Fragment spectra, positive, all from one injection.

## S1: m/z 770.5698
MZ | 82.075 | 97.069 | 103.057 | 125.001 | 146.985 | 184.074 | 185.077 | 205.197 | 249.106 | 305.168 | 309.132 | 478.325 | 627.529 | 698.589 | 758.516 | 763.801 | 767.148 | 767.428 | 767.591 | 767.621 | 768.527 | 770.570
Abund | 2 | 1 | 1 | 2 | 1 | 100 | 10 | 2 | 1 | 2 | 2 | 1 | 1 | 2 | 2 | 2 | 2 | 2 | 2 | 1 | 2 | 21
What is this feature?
Composition C43H81NO8P+; not identified further. (p = 1.00). Retention time: 12.0 min.
Annotated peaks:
  184.074: C5H15NO4P+
  770.570: precursor

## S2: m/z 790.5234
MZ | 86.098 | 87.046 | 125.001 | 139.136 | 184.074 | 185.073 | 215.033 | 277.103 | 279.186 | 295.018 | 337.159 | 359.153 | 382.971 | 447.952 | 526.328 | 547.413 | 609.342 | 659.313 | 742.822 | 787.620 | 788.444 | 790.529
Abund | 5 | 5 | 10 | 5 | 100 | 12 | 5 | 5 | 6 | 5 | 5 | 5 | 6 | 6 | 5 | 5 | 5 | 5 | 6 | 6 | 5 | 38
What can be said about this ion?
Composition C41H77NO11P+; not identified further. (p = 0.92). Retention time: 10.2 min.
Annotated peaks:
  86.098: C5H12N+
  125.001: C2H6O4P+
  184.074: C5H15NO4P+
  215.033: C5H12O7P+
  277.103: C22H13+
  547.413: C30H60O6P+
  609.342: C29H54O11P+ (loss of C12H23N)
  790.529: precursor
Structure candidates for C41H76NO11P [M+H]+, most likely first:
  CCCCCCCCCCCCCCC(=O)OCC(COP(=O)([O-])OCC[N+](C)(C)C)OC(=O)CC=CCC1C(O)CC(O)C1C=CC(O)CCCCC 5%
  CCCCCCCCCCCCCCC(=O)OC(COC(=O)CC=CCC1C(O)CC(O)C1C=CC(O)CCCCC)COP(=O)([O-])OCC[N+](C)(C)C 4%
  CCCCCCCCCCCCCCCC(=O)OCC(COP(=O)([O-])OCC[N+](C)(C)C)OC(=O)CCCCCCCC(C=CC=O)OC1CCCCO1 4%
  none of these 87%

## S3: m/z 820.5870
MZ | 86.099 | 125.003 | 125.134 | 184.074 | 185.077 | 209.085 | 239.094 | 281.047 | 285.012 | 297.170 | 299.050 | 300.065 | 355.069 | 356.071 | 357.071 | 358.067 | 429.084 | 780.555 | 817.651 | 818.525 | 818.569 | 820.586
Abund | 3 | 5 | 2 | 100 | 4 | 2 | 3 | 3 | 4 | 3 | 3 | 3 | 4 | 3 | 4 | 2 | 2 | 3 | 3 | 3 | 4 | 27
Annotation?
Composition C47H83NO8P+; not identified further. (p = 0.99). Retention time: 12.8 min.
Annotated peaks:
  184.074: C5H15NO4P+
  820.586: precursor

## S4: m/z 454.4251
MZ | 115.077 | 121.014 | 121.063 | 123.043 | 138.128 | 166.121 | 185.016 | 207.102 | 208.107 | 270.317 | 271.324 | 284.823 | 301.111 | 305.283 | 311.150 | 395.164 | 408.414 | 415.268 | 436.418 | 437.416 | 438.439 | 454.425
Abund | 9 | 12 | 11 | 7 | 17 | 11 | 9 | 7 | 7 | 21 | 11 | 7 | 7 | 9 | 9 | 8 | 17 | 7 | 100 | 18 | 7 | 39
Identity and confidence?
Composition C28H56NO3+; not identified further. (p = 0.97). Retention time: 12.0 min.
Annotated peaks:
  115.077: C6H11O2+
  138.128: C9H16N+
  270.317: C18H40N+ (loss of C10H16O3)
  436.418: C28H54NO2+ (loss of H2O)
  454.425: precursor

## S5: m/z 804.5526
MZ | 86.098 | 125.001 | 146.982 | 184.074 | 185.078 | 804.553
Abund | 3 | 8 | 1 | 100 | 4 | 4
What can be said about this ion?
phosphatidylcholine; PC 38:7; C46H78NO8P; [M+H]+. Sum composition; the individual chains are not resolved. Retention time: 12.4 min.
Annotated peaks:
  125.001: C2H6O4P+
  184.074: C5H15NO4P+
  804.553: precursor

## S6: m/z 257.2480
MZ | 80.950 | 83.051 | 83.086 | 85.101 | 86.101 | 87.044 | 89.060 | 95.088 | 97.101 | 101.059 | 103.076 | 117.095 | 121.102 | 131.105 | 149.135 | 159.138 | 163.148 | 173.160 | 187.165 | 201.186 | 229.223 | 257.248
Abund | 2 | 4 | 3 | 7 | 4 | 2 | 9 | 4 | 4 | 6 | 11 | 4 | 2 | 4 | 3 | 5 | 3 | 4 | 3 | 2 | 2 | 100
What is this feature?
Composition C16H33O2+; not identified further. (p = 1.00). Retention time: 10.8 min.
Annotated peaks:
  83.051: C5H7O+ (loss of C11H26O)
  83.086: C6H11+ (loss of C10H22O2)
  85.101: C6H13+ (loss of C10H20O2)
  87.044: C4H7O2+ (loss of C12H26)
  97.101: C7H13+ (loss of C9H20O2)
  101.059: C5H9O2+ (loss of C11H24)
  103.076: C5H11O2+ (loss of C11H22)
  121.102: C9H13+ (loss of C7H20O2)
  159.138: C9H19O2+ (loss of C7H14)
  201.186: C12H25O2+ (loss of C4H8)
  257.248: precursor
Structure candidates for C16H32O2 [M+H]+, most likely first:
  Methyl pentadecanoate, CCCCCCCCCCCCCCC(=O)OC 25%
  Ethyl myristate, CCCCCCCCCCCCCC(=O)OCC 7%
  none of these 68%

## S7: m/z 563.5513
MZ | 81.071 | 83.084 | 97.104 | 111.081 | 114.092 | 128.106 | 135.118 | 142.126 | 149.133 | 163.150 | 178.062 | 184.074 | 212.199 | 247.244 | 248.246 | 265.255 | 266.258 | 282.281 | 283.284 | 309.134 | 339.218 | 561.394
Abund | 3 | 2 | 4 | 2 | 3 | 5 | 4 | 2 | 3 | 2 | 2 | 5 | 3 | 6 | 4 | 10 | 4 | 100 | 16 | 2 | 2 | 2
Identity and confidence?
Composition C36H71N2O2+; not identified further. (p = 1.00). Retention time: 10.3 min.
Annotated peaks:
  247.244: C18H31+
  265.255: C18H33O+
  282.281: C18H36NO+

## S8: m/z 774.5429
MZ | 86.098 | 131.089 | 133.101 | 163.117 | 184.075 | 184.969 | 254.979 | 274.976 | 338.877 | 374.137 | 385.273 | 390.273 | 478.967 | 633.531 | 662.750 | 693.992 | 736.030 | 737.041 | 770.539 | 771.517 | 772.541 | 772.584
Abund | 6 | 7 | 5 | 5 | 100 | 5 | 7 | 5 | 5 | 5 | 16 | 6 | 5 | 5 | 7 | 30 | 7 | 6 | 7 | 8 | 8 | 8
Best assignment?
Best ion formula, uncertain: C45H77NO7P+. (p = 0.83). Retention time: 11.3 min.
Annotated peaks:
  86.098: C5H12N+
  133.101: C10H13+
  184.075: C5H15NO4P+
  374.137: C16H25NO7P+
  633.531: C43H69O3+ (loss of C2H8NO4P)

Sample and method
Organism: Mus musculus
Instrument: maXis 4G
Preparation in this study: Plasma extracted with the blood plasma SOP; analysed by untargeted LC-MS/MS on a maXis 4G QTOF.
Group: germ-free mouse
Study: Nobel twin study blood plasma
